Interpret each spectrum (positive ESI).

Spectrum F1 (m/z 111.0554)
55.0546  7 (C4H7+ loss of CN2O)
56.0498  14 (C3H6N+ loss of C2HNO)
68.0497  8 (C4H6N+ loss of HNCO)
69.0449  88 (C3H5N2+ loss of C2H2O)
69.0701  3
83.0605  66 (C4H7N2+ loss of CO)
84.0446  5 (C4H6NO+ loss of HCN)
85.0398  3
93.0701  6
111.0555  100 (C5H7N2O+ (precursor))
Annotation?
C5H7N2O+; most likely C5H6N2O as [M+H]+. No structure assigned. Retention time: 5.0 min.
Ranked candidates: 1-Acetylimidazole, CC(=O)n1ccnc1 as [M+H]+ (25%); 2-(4,5-dihydro-1H-imidazol-5-yl)acetic acid, O=C(O)CC1CN=CN1 as [M+H-H2O]+ (3%); none of these (72%)

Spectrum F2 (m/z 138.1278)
69.0449  1
79.0544  2 (C6H7+ loss of C3H9N)
81.0699  2 (C6H9+ loss of C3H7N)
82.0652  2 (C5H8N+ loss of C4H8)
93.0701  3 (C7H9+ loss of C2H7N)
96.0810  3 (C6H10N+ loss of C3H6)
110.0603  1
111.0554  5
121.1013  29 (C9H13+ loss of NH3)
138.1279  100 (C9H16N+ (precursor))
What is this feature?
The ion is C9H16N+. Retention time: 5.1 min.

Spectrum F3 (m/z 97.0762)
54.0342  4 (C3H4N+ loss of C2H5N)
55.0181  3
69.0701  3
70.0653  100 (C4H8N+ loss of HCN)
79.0544  4
97.0763  40 (C5H9N2+ (precursor))
Identity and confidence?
C5H9N2+; most likely C5H8N2 as [M+H]+. No structure assigned. Retention time: 5.1 min.
Ranked candidates for C5H8N2 [M+H]+: pyrrolidine-2-carbonitrile, N#CC1CCCN1 (30%); none of these (70%)

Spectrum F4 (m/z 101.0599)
55.0546  100 (C4H7+ loss of CH2O2)
57.0338  7 (C3H5O+ loss of C2H4O)
58.0290  12
59.0494  86 (C3H7O+ loss of C2H2O)
68.9972  3
69.0339  3
70.0370  10
83.0493  21 (C5H7O+ loss of H2O)
83.0687  5
101.0600  65 (C5H9O2+ (precursor))
What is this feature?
C5H9O2+; most likely C5H8O2 as [M+H]+. No structure assigned. Retention time: 5.4 min.
Ranked candidates for C5H8O2 [M+H]+: 5-valerolactone, O=C1CCCCO1 (13%); Gamma-Valerolactone, CC1CCC(=O)O1 (7%); Glutaraldehyde, O=CCCCC=O (5%); Acetylacetone, CC(=O)CC(C)=O (4%); none of these (71%)

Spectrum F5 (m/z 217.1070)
55.0545  4 (C4H7+)
83.0493  6 (C5H7O+)
83.0856  5 (C6H11+)
111.0442  23 (C6H7O2+)
127.0755  5 (C7H11O2+ loss of C3H6O3)
129.0547  7 (C6H9O3+ loss of C4H8O2)
155.0705  100 (C8H11O3+ loss of C2H6O2)
173.0811  21 (C8H13O4+ loss of C2H4O)
188.9249  8
217.1070  61 (C10H17O5+ (precursor))
Best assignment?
C10H17O5+; most likely C10H16O5 as [M+H]+. No structure assigned. Retention time: 5.6 min.
Ranked candidates: Lactone G (AA-DEG), O=C1CCCCC(=O)OCCOCCO1 as [M+H]+ (21%); bis(2-hydroxyethyl) hexanedioate, O=C(CCCCC(=O)OCCO)OCCO as [M+H-H2O]+ (6%); none of these (73%)

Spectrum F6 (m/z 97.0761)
54.0341  3
55.0181  10
55.0545  7 (C4H7+ loss of CH2N2)
67.0544  5
69.0336  5
69.0449  7 (C3H5N2+ loss of C2H4)
69.0701  10
70.0653  100 (C4H8N+ loss of HCN)
79.0544  17
97.0762  48 (C5H9N2+ (precursor))
What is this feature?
C5H9N2+; most likely C5H8N2 as [M+H]+. No structure assigned. Retention time: 5.7 min.
Ranked candidates for C5H8N2 [M+H]+: pyrrolidine-2-carbonitrile, N#CC1CCCN1 (30%); none of these (70%)

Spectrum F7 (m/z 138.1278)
56.0498  1 (C3H6N+ loss of C6H10)
82.0652  2 (C5H8N+ loss of C4H8)
93.0701  4 (C7H9+ loss of C2H7N)
96.0810  4 (C6H10N+ loss of C3H6)
109.0888  1
110.0602  1
110.0965  4 (C7H12N+ loss of C2H4)
121.1014  9 (C9H13+ loss of NH3)
136.1121  3
138.1279  100 (C9H16N+ (precursor))
Which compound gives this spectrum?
The ion is C9H16N+. Retention time: 6.2 min.

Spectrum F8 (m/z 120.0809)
65.0387  1 (C5H5+ loss of C3H5N)
91.0543  2 (C7H7+ loss of CH3N)
92.0495  1 (C6H6N+ loss of C2H4)
92.0577  1
93.0700  7 (C7H9+ loss of HCN)
103.0544  22 (C8H7+ loss of NH3)
120.0809  100 (C8H10N+ (precursor))
What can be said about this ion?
The ion is C8H10N+. May be an in-source fragment. Retention time: 6.2 min.

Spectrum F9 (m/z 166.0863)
105.9640  2
120.0810  100 (C8H10N+ phenylalanine immonium)
131.0495  3
149.0600  2
166.0865  18 (C9H12NO2+ (precursor))
Best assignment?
Phenylalanine, NC(Cc1ccccc1)C(=O)O; C9H11NO2, [M+H]+. No standard was run. Likely class: Carboxylic acids and derivatives. Retention time: 6.4 min.
Ranked candidates for C9H11NO2 [M+H]+: Phenylalanine, NC(Cc1ccccc1)C(=O)O (93%); none of these (7%)

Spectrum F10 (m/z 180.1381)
67.0544  7 (C5H7+)
126.0164  3
162.1279  100 (C11H16N+ loss of H2O)
180.1385  29 (C11H18NO+ (precursor))
Identity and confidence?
The ion is C11H18NO+. Retention time: 6.5 min.

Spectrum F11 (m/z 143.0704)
69.0701  20 (C5H9+ loss of C2H2O3)
79.0543  11 (C6H7+ loss of CH2O2 + H2O)
81.0700  10 (C6H9+ loss of CH2O3)
95.0494  17 (C6H7O+ loss of CH4O2)
97.0650  55 (C6H9O+ loss of CH2O2)
113.0599  100 (C6H9O2+ loss of CH2O)
115.0756  12 (C6H11O2+ loss of CO)
128.0623  82
128.9867  40
143.0705  76 (C7H11O3+ (precursor))
Best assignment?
The ion is C7H11O3+. Retention time: 6.5 min.

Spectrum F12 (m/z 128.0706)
55.0546  2 (C4H7+ loss of C2H3NO2)
69.0337  20 (C4H5O+ loss of C2H5NO)
71.0493  6 (C4H7O+ loss of C2H3NO)
72.0445  3 (C3H6NO+ loss of C3H4O)
82.0653  10 (C5H8N+ loss of CH2O2)
83.0856  4
99.0680  1
100.0758  21 (C5H10NO+ loss of CO)
110.0602  5 (C6H8NO+ loss of H2O)
128.0708  100 (C6H10NO2+ (precursor))
Which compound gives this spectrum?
C6H10NO2+; most likely C6H9NO2 as [M+H]+. No structure assigned. Retention time: 6.8 min.

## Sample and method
Instrument: Q Exactive HF
Study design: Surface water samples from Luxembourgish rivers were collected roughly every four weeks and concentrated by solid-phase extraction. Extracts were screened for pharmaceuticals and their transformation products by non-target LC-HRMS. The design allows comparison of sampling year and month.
Material: river surface water
Method: LC-HRMS Q Exactive HF, positive mode
Extract: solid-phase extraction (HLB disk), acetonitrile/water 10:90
Setting: river, Luxembourg monitoring
Title: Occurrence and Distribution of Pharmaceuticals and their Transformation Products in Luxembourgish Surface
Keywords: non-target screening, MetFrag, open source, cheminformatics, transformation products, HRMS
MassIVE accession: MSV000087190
